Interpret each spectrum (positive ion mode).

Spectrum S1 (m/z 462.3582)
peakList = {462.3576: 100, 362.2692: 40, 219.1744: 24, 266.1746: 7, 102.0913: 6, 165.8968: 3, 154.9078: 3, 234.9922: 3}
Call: Likely formula C28H47NO4 ([M+H]+, ion C28H48NO4+). RT = 268 s.
Candidates for C28H47NO4 [M+H]+, with the chance of each: 21% CC(C)(C)c1cc(CCC(=O)OCCN2C(C)(C)CC(O)CC2(C)C)cc(C(C)(C)C)c1O (in silico); 4% CC(C)(C)c1cc(CCC(=O)OC2CC(C)(C)N(CCO)C(C)(C)C2)cc(C(C)(C)C)c1O; 4% CCCCc1cc(CCC(=O)OCCN2C(C)(C)CC(O)CC2(C)C)cc(CCCC)c1O; 71% not listed
Fragment ions: 462.3576 = C28H48NO4+ (precursor); 362.2692 = C22H36NO3+ loss of C6H12O; 266.1746 = C15H24NO3+ loss of C13H24O; 219.1744 = C15H23O+; 102.0913 = C5H12NO+

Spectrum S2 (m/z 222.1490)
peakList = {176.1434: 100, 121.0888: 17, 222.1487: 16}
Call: The ion is C13H20NO2+. Class: Carboxylic acids and derivatives. RT = 270 s.
Fragment ions: 222.1487 = C13H20NO2+ (precursor); 176.1434 = C12H18N+ loss of CH2O2; 121.0888 = C8H11N+•

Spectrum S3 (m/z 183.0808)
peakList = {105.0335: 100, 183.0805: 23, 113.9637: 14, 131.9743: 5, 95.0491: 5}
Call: Benzophenone, O=C(c1ccccc1)c1ccccc1; C13H10O, [M+H]+. No standard was run. Class: Benzene and substituted derivatives. RT = 283 s.
Candidates for C13H10O [M+H]+, with the chance of each: 94% Benzophenone, O=C(c1ccccc1)c1ccccc1; 6% not listed
Fragment ions: 183.0805 = C13H11O+ (precursor); 105.0335 = C7H5O+ benzoyl; 95.0491 = C6H7O+ loss of C7H4

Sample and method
Organism or sample type: Zea mays, Bacillus subtilis
Instrument: Q-Exactive
Preparation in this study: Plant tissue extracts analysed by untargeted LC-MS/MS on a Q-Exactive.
Material: root
Time: time point T2
Dataset: Corn Time Laps II
Tags: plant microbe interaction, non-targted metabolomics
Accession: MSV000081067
